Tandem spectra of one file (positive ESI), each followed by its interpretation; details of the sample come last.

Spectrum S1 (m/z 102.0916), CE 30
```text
56.0506 4.81% "C3H6N+ (loss of C2H6O)"
57.0710 8.53% "C4H9+ (loss of CH3NO)"
58.0659 45.87% "C3H8N+ (loss of C2H4O)"
60.0451 7.24% "C2H6NO+ (loss of C3H6)"
72.0818 21.35% "C4H10N+ (loss of CH2O)"
74.0971 100.00% "C4H12N+ (loss of CO)"
85.0288 19.99%
87.0688 7.69%
```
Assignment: Ion formula C5H12NO+; adduct and structure open. Observed at 7.0 min.

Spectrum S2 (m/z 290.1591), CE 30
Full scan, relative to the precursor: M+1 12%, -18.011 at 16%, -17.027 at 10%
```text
101.0599 19.29% "C5H9O2+"
109.0656 8.36% "C7H9O+"
111.0443 11.88% "C6H7O2+"
127.0757 33.45% "C7H11O2+"
139.1127 13.76% "C9H15O+"
155.0710 8.53% "C8H11O3+"
167.1069 26.29% "C10H15O2+"
169.0867 100.00% "C9H13O3+"
185.1182 14.73% "C10H17O3+"
209.1172 11.06% "C12H17O3+ (loss of CH7NO3)"
219.1008 9.53%
227.1273 38.38%
237.1136 11.21% "C13H17O4+ (loss of 2 H2O + NH3)"
255.1233 19.78% "C13H19O5+ (loss of H2O + NH3)"
```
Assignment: Likely formula C13H20O6 ([M+NH4]+, ion C13H24NO6+). Observed at 7.1 min.
Ranked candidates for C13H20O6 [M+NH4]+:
  6,8-dioxotridecanedioic acid, O=C(O)CCCCC(=O)CC(=O)CCCCC(=O)O: 5%
  CCC1CC(=O)OC(C)CC(=O)OC(C)CC(=O)O1: 3%
  CC(C)(CC(=O)CC(=O)CC(C)(C)C(=O)O)C(=O)O (in silico): 3%
  something else: 89%

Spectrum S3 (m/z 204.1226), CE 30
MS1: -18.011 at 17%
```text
95.0167 18.82%
109.0656 24.12% "C7H9O+ (loss of C2H9NO3)"
123.0800 100.00% "C8H11O+ (loss of CH7NO3)"
126.0548 25.44%
127.0757 16.38% "C7H11O2+ (loss of C2H7NO2)"
128.9505 96.44%
138.0559 27.86%
141.0909 73.97% "C8H13O2+ (loss of CH5NO2)"
146.9616 45.26%
149.9609 26.88%
151.0761 49.41% "C9H11O2+ (loss of 2 H2O + NH3)"
161.0965 17.24%
169.0865 85.16% "C9H13O3+ (loss of H2O + NH3)"
187.0957 98.88%
```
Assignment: Ion formula C9H18NO4+; adduct and structure open. Observed at 7.1 min.

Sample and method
Sample origin: Homo sapiens
Mass spectrometer: Agilent 6545 QTOF
Material: breast cancer cells
Genotype: control (empty vector)
Extract: 80% methanol
Strain: MDA-MB-231
Run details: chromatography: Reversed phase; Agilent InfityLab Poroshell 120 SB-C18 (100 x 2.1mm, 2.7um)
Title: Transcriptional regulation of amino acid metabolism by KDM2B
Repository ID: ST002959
